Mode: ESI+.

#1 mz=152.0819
54.0347 7 C3H4N+ loss of C4H6N2O
56.0503 9 C3H6N+ loss of C4H4N2O
58.0659 4 C3H8N+ loss of C4H2N2O
59.0612 9 C2H7N2+ loss of C5H3NO
68.0503 11 C4H6N+ loss of C3H4N2O
69.0455 17 C3H5N2+ loss of C4H5NO
70.0659 18 C4H8N+ loss of C3H2N2O
71.0611 12 C3H7N2+ loss of C4H3NO
72.0815 5
81.0454 14 C4H5N2+ loss of C3H5NO
83.0610 18 C4H7N2+ loss of C3H3NO
84.0562 4 C3H6N3+ loss of C4H4O
85.0767 13 C4H9N2+ loss of C3HNO
93.0453 7 C5H5N2+ loss of C2H5NO
94.0530 4
94.0656 4 C6H8N+ loss of CH2N2O
95.0609 24 C5H7N2+ loss of C2H3NO
97.0765 21 C5H9N2+ loss of C2HNO
98.0718 6 C4H8N3+ loss of C3H2O
109.0764 15 C6H9N2+ loss of HNCO
110.0716 79 C5H8N3+ loss of C2H2O
111.0556 13 C5H7N2O+ loss of C2H3N
111.0794 100
111.0920 31
112.0509 4 C4H6N3O+ loss of C3H4
112.0873 91
122.0716 61 C6H8N3+ loss of CH2O
123.0750 4
124.0871 12 C6H10N3+ loss of CO
126.1028 4
134.0714 23 C7H8N3+ loss of H2O
135.0794 8
135.0918 6
136.0871 42
150.1029 4
152.0820 38 C7H10N3O+ precursor
Which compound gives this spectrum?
Ion formula C7H10N3O+; adduct and structure open. Eluted at 7.8 min.

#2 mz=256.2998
55.0550 1 C4H7+
57.0707 8 C4H9+
58.0740 1
62.9825 1
69.0705 2 C5H9+
71.0862 9 C5H11+
72.0815 1 C4H10N+
80.9485 2
81.0705 2
83.0860 1 C6H11+
89.0602 6
90.9772 1
95.0859 3
97.0652 1
97.1016 2 C7H13+
109.0650 1
109.1016 2
112.9137 1
121.1011 1
123.0806 1
123.1170 2
133.0858 3
133.1011 1
135.1171 1
144.1748 12 C9H22N+
145.1781 1
150.9459 1
151.0959 1
161.1325 1
221.1550 1
221.1895 1
223.1693 1
232.9285 1
239.1487 3
239.1646 1
256.2998 100 C17H38N+ precursor
Identity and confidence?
Ion formula C17H38N+; adduct and structure open. Eluted at 4.6 min.

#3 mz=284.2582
55.0551 21 C4H7+
57.0707 96 C4H9+
67.0549 48 C5H7+
69.0706 58 C5H9+
71.0862 96 C5H11+
80.9485 52
81.0705 100 C6H9+
83.0862 69 C6H11+
93.0704 28 C7H9+
95.0860 88 C7H11+
97.1017 52 C7H13+
105.0702 18 C8H9+
107.0859 28 C8H11+
109.1016 63 C8H13+
111.1172 34 C8H15+
119.0859 24 C9H11+
121.1013 27 C9H13+
123.1170 64 C9H15+
125.1326 15 C9H17+
133.1013 21 C10H13+
135.1170 25 C10H15+
137.0961 15 C9H13O+
137.1326 15 C10H17+
141.1275 92 C9H17O+
147.1171 20 C11H15+
149.1327 27 C11H17+
161.1324 30
163.1479 17
179.1434 15
221.2265 25 C16H29+ loss of CH5NO2
231.2108 66 C17H27+ loss of 2 H2O + NH3
239.2372 18 C16H31O+ loss of CH3NO
249.2215 71 C17H29O+ loss of H2O + NH3
251.2004 18
267.2317 57
284.2583 64 C17H34NO2+ precursor
Which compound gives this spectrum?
Ion formula C17H34NO2+; adduct and structure open. Eluted at 5.4 min.

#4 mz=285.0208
92.0500 16 C6H6N+
108.0448 33 C6H6NO+
156.0114 100 C6H6NO2S+
157.0150 6
285.0207 14 C10H10ClN4O2S+ precursor
Best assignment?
Ion formula C10H10ClN4O2S+; adduct and structure open. Eluted at 2.8 min.

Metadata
Mass spectrometer: Q Exactive
Study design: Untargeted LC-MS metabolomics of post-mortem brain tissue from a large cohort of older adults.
Run type: standard
Material: standard mix
Study: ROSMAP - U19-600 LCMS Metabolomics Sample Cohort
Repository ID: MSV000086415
